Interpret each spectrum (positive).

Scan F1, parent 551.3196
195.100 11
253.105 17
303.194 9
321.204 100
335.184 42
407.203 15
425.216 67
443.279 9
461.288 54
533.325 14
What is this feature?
Ion C28H48NaO9+, likely [M+Na]+ of C28H48O9; structure open. (p = 0.97). RT 18.2 min.
Peaks: m/z 195.100 C9H16NaO3+ | m/z 253.105 C11H18NaO5+ | m/z 303.194 C17H28NaO3+ | m/z 321.204 C17H30NaO4+ | m/z 335.184 C17H28NaO5+ | m/z 407.203 C20H32NaO7+ (C8H16O2 lost) | m/z 425.216 C20H34NaO8+ (C8H14O lost) | m/z 461.288 C25H42NaO6+ (C3H6O3 lost)

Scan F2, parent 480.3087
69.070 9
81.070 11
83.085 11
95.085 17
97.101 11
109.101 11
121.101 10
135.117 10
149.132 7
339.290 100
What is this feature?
lysophosphatidylethanolamine; LPE 18:1; C23H46NO7P; [M+H]+. RT 18.3 min.
Peaks: m/z 69.070 C5H9+ | m/z 81.070 C6H9+ | m/z 83.085 C6H11+ | m/z 95.085 C7H11+ | m/z 97.101 C7H13+ | m/z 109.101 C8H13+ | m/z 121.101 C9H13+ | m/z 135.117 C10H15+ | m/z 149.132 C11H17+ | m/z 339.290 C21H39O3+ (C2H8NO4P lost)

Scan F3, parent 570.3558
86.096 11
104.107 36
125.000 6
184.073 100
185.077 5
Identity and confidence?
Fragments are those of a lysophosphatidylcholine. Mass fits LPC 22:5, C30H52NO7P, as [M+H]+. The chain is known only by its carbons and double bonds. RT 18.5 min.
Peaks: m/z 86.096 C5H12N+ | m/z 104.107 C5H14NO+ | m/z 125.000 C2H6O4P+ | m/z 184.073 C5H15NO4P+

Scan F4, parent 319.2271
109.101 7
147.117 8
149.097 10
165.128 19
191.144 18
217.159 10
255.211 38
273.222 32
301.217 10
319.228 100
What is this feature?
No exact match. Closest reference: 7-hydroxy-1,4a-dimethyl-9-oxo-7-propan-2-yl-2,3,4,4b,5,6,10,10a-octahydrophenanthrene-1-carboxylic acid, CC(C)C1(O)C=C2C(=O)CC3C(C)(C(=O)O)CCCC3(C)C2CC1 ([M+H-H2O]+ 317.2111), shifted by +2.0157 (+H2). That gives C20H31O3+. Likely change: two more hydrogens (a reduced form). The link is tentative. RT 18.6 min.
Peaks: m/z 109.101 C8H13+ | m/z 147.117 C11H15+ (C9H16O3 lost) | m/z 149.097 C10H13O+ (C10H18O2 lost) | m/z 165.128 C11H17O+ (C9H14O2 lost) | m/z 191.144 C13H19O+ (C7H12O2 lost) | m/z 217.159 C15H21O+ (C5H10O2 lost) | m/z 255.211 C19H27+ (CH2O2 + H2O lost) | m/z 273.222 C19H29O+ (CH2O2 lost) | m/z 301.217 C20H29O2+ (H2O lost) | m/z 319.228 C20H31O3+ (precursor)

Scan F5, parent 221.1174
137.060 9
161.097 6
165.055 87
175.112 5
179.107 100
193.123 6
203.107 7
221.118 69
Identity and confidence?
Ion formula C13H17O3+; adduct and structure open. (p = 1.00). RT 18.6 min.
Peaks: m/z 137.060 C8H9O2+ (C5H8O lost) | m/z 161.097 C11H13O+ (C2H4O2 lost) | m/z 165.055 C9H9O3+ (C4H8 lost) | m/z 175.112 C12H15O+ (CH2O2 lost) | m/z 179.107 C11H15O2+ (C2H2O lost) | m/z 193.123 C12H17O2+ (CO lost) | m/z 203.107 C13H15O2+ (H2O lost) | m/z 221.118 C13H17O3+ (precursor)

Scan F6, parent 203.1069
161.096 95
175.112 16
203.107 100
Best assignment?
Ion formula C13H15O2+; adduct and structure open. (p = 1.00). RT 18.6 min.
Peaks: m/z 161.096 C11H13O+ (C2H2O lost) | m/z 175.112 C12H15O+ (CO lost) | m/z 203.107 C13H15O2+ (precursor)

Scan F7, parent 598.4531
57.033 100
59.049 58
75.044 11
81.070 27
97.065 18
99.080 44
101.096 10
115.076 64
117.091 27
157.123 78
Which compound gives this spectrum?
Ion C30H64NO10+, likely [M+NH4]+ of C30H60O10; structure open. Class: Organooxygen compounds. (p = 0.93). RT 18.6 min.
Peaks: m/z 57.033 C3H5O+ | m/z 59.049 C3H7O+ | m/z 75.044 C3H7O2+ | m/z 81.070 C6H9+ | m/z 97.065 C6H9O+ | m/z 99.080 C6H11O+ | m/z 101.096 C6H13O+ | m/z 115.076 C6H11O2+ | m/z 117.091 C6H13O2+ | m/z 157.123 C9H17O2+
Ranked candidates for C30H60O10 [M+NH4]+: C=CCOCC(C)OCC(C)OCC(C)OCC(C)OCC(C)OCC(C)OCC(C)OCC(C)OCC(C)O (in silico): 0.18 | C=CCOC(C)COC(C)COC(C)COC(C)COC(C)COC(C)COC(C)COC(C)COC(C)CO (in silico): 0.05 | not listed: 0.77

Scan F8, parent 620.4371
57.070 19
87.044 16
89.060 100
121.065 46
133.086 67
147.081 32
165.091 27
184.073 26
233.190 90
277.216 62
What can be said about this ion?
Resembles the [M+NH4]+ spectrum of Nonoxynol-9 (CCCCCCCCCc1ccc(OCCOCCOCCOCCOCCOCCOCCOCCOCCO)cc1, m/z 634.4525); the precursor differs by -CH2. That gives C32H58O10 ([M+NH4]+). Most simply one CH2 fewer (demethylated form or lower homolog), position undetermined. The link is tentative. RT 18.7 min.
Peaks: m/z 57.070 C4H9+ | m/z 87.044 C4H7O2+ | m/z 89.060 C4H9O2+ | m/z 121.065 C8H9O+ | m/z 133.086 C6H13O3+ | m/z 147.081 C10H11O+ | m/z 165.091 C10H13O2+ | m/z 233.190 C16H25O+ | m/z 277.216 C18H29O2+

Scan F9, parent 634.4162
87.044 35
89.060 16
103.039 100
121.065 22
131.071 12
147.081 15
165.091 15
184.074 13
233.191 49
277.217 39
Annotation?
Ion C32H60NO11+, likely [M+NH4]+ of C32H56O11; structure open. Class: Benzene and substituted derivatives. (p = 0.98). RT 18.8 min.
Peaks: m/z 87.044 C4H7O2+ | m/z 89.060 C4H9O2+ | m/z 103.039 C4H7O3+ | m/z 121.065 C8H9O+ | m/z 131.071 C6H11O3+ | m/z 147.081 C10H11O+ | m/z 165.091 C10H13O2+ | m/z 184.074 C9H12O4+• | m/z 233.191 C16H25O+ | m/z 277.217 C18H29O2+
Ranked candidates for C32H56O11 [M+NH4]+: CC(C)(C)CC(C)(C)c1ccc(OCCOCCOCCOCCOCCOCCOCCOCCOCC(=O)O)cc1 (in silico): 0.09 | CCCCCCCCc1ccccc1OCCOCCOCCOCCOCCOCCOCCOCCOCC(=O)O: 0.06 | CCCCCCCCc1ccc(OCCOCCOCCOCCOCCOCCOCCOCCOCC(=O)O)cc1: 0.03 | not listed: 0.82

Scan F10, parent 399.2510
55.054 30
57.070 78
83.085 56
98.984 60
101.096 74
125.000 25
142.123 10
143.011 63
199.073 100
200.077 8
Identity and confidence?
Tri(butoxyethyl)phosphate, C18H39O7P, [M+H]+, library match (level 2). SMILES CCCCOCCOP(=O)(OCCOCCCC)OCCOCCCC. RT 18.9 min.
Peaks: m/z 55.054 C4H7+ | m/z 57.070 C4H9+ | m/z 83.085 C6H11+ | m/z 98.984 H4O4P+ | m/z 101.096 C6H13O+ | m/z 125.000 C2H6O4P+ | m/z 143.011 C2H8O5P+ | m/z 199.073 C6H16O5P+

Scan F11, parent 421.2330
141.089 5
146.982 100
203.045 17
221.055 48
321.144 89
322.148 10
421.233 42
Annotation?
Ion C18H39NaO7P+, likely [M+Na]+ of C18H39O7P; structure open. Class: Organic phosphoric acids and derivatives. (p = 1.00). RT 18.9 min.
Peaks: m/z 141.089 C6H14NaO2+ | m/z 146.982 C2H5NaO4P+ | m/z 203.045 C6H13NaO4P+ | m/z 221.055 C6H15NaO5P+ | m/z 321.144 C12H27NaO6P+ (C6H12O lost) | m/z 421.233 C18H39NaO7P+ (precursor)
Ranked candidates for C18H39O7P [M+Na]+: Tri(butoxyethyl)phosphate, CCCCOCCOP(=O)(OCCOCCCC)OCCOCCCC: 0.17 | not listed: 0.83

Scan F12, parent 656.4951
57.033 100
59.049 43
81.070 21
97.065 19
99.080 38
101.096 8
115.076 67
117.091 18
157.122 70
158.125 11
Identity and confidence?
Ion C33H70NO11+, likely [M+NH4]+ of C33H66O11; structure open. Class: Organooxygen compounds. (p = 0.95). RT 19.1 min.
Peaks: m/z 57.033 C3H5O+ | m/z 59.049 C3H7O+ | m/z 81.070 C6H9+ | m/z 97.065 C6H9O+ | m/z 99.080 C6H11O+ | m/z 101.096 C6H13O+ | m/z 115.076 C6H11O2+ | m/z 117.091 C6H13O2+ | m/z 157.122 C9H17O2+
Ranked candidates for C33H66O11 [M+NH4]+: C=CCOCC(C)OCC(C)OCC(C)OCC(C)OCC(C)OCC(C)OCC(C)OCC(C)OCC(C)OCC(C)O (in silico): 0.10 | C=CCOC(C)COC(C)COC(C)COC(C)COC(C)COC(C)COC(C)COC(C)COC(C)COC(C)CO (in silico): 0.08 | CCC(C)(C)C(=O)OCC(C)OCC(C)OCC(C)OCC(C)OCC(C)OCC(C)OCC(C)OCC(C)OCC(C)O: 0.03 | C=CCOCCCOCCCOCCCOCCCOCCCOCCCOCCCOCCCOCCCOCC(C)O: 0.03 | not listed: 0.76

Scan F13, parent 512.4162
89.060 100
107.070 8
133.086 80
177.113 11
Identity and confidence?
Ion C26H58NO8+, likely [M+NH4]+ of C26H54O8; structure open. Class: Organooxygen compounds. (p = 0.94). RT 19.2 min.
Peaks: m/z 89.060 C4H9O2+ | m/z 107.070 C4H11O3+ | m/z 133.086 C6H13O3+ | m/z 177.113 C8H17O4+
Ranked candidates for C26H54O8 [M+NH4]+: Dodecylheptaglycol, CCCCCCCCCCCCOCCOCCOCCOCCOCCOCCOCCO: 0.32 | CCCCCCCCCCC(C)OCCOCCOCCOCCOCCOCCOCCO (in silico): 0.04 | not listed: 0.64

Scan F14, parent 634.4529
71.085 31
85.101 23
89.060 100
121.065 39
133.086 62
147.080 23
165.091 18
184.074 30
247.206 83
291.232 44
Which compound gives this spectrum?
[M+NH4]+ of C33H60O10. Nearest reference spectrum Nonoxynol-9, CCCCCCCCCc1ccc(OCCOCCOCCOCCOCCOCCOCCOCCOCCO)cc1; the fit is partial, so an isomer is as likely. (Benzenoids / Phenol ethers). RT 19.4 min.
Peaks: m/z 71.085 C5H11+ | m/z 85.101 C6H13+ | m/z 89.060 C4H9O2+ | m/z 121.065 C8H9O+ | m/z 133.086 C6H13O3+ | m/z 147.080 C10H11O+ | m/z 165.091 C10H13O2+ | m/z 247.206 C17H27O+ | m/z 291.232 C19H31O2+

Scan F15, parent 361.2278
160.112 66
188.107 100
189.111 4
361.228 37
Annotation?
Ion C24H29N2O+, likely [M+H]+ of C24H28N2O; structure open. (p = 0.96). RT 19.4 min.
Peaks: m/z 160.112 C11H14N+ | m/z 188.107 C12H14NO+ (C12H15N lost) | m/z 361.228 C24H29N2O+ (precursor)
Ranked candidates for C24H28N2O [M+H]+: CN1C(=CC2C(=O)C(C)(C)c3ccccc3N2C)C(C)(C)c2ccccc21: 0.26 | CN1C2=CC3(OC2C(C)(C)c2ccccc21)N(C)c1ccccc1C3(C)C: 0.11 | CN(C)c1ccc(C=C2CCCC(=Cc3ccc(N(C)C)cc3)C2=O)cc1: 0.05 | not listed: 0.58

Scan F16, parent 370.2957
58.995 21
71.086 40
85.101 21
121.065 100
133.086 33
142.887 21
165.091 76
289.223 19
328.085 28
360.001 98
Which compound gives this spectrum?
Ion formula C21H40NO4+; adduct and structure open. (p = 0.94). RT 19.5 min.
Peaks: m/z 71.086 C5H11+ | m/z 85.101 C6H13+ | m/z 121.065 C8H9O+ | m/z 165.091 C10H13O2+
Ranked candidates for C21H36O4 [M+NH4]+: 2-[2-[2-(4-nonylphenoxy)ethoxy]ethoxy]ethanol, CCCCCCCCCc1ccc(OCCOCCOCCO)cc1: 0.17 | not listed: 0.83

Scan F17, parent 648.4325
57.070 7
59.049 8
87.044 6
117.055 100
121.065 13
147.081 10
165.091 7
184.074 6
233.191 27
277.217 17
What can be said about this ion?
Ion C33H62NO11+, likely [M+NH4]+ of C33H58O11; structure open. Class: Benzene and substituted derivatives. (p = 1.00). RT 19.6 min.
Peaks: m/z 57.070 C4H9+ | m/z 59.049 C3H7O+ | m/z 87.044 C4H7O2+ | m/z 117.055 C5H9O3+ | m/z 121.065 C8H9O+ | m/z 147.081 C10H11O+ | m/z 165.091 C10H13O2+ | m/z 233.191 C16H25O+ | m/z 277.217 C18H29O2+
Ranked candidates for C33H58O11 [M+NH4]+: COC(=O)COCCOCCOCCOCCOCCOCCOCCOCCOc1ccc(C(C)(C)CC(C)(C)C)cc1 (in silico): 0.19 | CCCCCCCCc1ccc(OCCOCCOCCOCCOCCOCCOCCOCCOCC(=O)OC)cc1: 0.04 | not listed: 0.77

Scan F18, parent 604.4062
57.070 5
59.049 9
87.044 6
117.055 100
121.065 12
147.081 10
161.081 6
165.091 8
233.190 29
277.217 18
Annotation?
Ion C31H58NO10+, likely [M+NH4]+ of C31H54O10; structure open. Class: Benzene and substituted derivatives. (p = 1.00). RT 19.6 min.
Peaks: m/z 57.070 C4H9+ | m/z 59.049 C3H7O+ | m/z 87.044 C4H7O2+ | m/z 117.055 C5H9O3+ | m/z 121.065 C8H9O+ | m/z 147.081 C10H11O+ | m/z 161.081 C7H13O4+ | m/z 165.091 C10H13O2+ | m/z 233.190 C16H25O+ | m/z 277.217 C18H29O2+
Ranked candidates for C31H54O10 [M+NH4]+: COC(=O)COCCOCCOCCOCCOCCOCCOCCOc1ccc(C(C)(C)CC(C)(C)C)cc1 (in silico): 0.17 | CCCCCCCCc1ccc(OCCOCCOCCOCCOCCOCCOCCOCC(=O)OC)cc1: 0.10 | not listed: 0.73

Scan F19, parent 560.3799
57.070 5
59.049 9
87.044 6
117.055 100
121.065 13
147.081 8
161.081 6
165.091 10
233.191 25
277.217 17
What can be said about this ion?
Ion C29H54NO9+, likely [M+NH4]+ of C29H50O9; structure open. Class: Benzene and substituted derivatives. (p = 0.98). RT 19.7 min.
Peaks: m/z 57.070 C4H9+ | m/z 59.049 C3H7O+ | m/z 87.044 C4H7O2+ | m/z 117.055 C5H9O3+ | m/z 121.065 C8H9O+ | m/z 147.081 C10H11O+ | m/z 161.081 C7H13O4+ | m/z 165.091 C10H13O2+ | m/z 233.191 C16H25O+ | m/z 277.217 C18H29O2+
Ranked candidates for C29H50O9 [M+NH4]+: COC(=O)COCCOCCOCCOCCOCCOCCOc1ccc(C(C)(C)CC(C)(C)C)cc1 (in silico): 0.22 | CCCCCCCCc1ccc(OCCOCCOCCOCCOCCOCCOCC(=O)OC)cc1: 0.04 | not listed: 0.74

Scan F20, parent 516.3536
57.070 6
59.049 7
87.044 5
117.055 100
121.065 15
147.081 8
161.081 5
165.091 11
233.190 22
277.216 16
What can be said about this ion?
Ion C27H50NO8+, likely [M+NH4]+ of C27H46O8; structure open. Class: Benzene and substituted derivatives. (p = 0.98). RT 19.7 min.
Peaks: m/z 57.070 C4H9+ | m/z 59.049 C3H7O+ | m/z 87.044 C4H7O2+ | m/z 117.055 C5H9O3+ | m/z 121.065 C8H9O+ | m/z 147.081 C10H11O+ | m/z 161.081 C7H13O4+ | m/z 165.091 C10H13O2+ | m/z 233.190 C16H25O+ | m/z 277.216 C18H29O2+
Ranked candidates for C27H46O8 [M+NH4]+: COC(=O)COCCOCCOCCOCCOCCOc1ccc(C(C)(C)CC(C)(C)C)cc1 (in silico): 0.23 | not listed: 0.77

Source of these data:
Source given for the study: environmental samples
MS platform: Q Exactive
Preparation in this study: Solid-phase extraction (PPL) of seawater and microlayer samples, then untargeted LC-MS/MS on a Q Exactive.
Setting: seaspray mesocosm
Extract: solid-phase extraction (PPL)
Material: total organic matter
Title: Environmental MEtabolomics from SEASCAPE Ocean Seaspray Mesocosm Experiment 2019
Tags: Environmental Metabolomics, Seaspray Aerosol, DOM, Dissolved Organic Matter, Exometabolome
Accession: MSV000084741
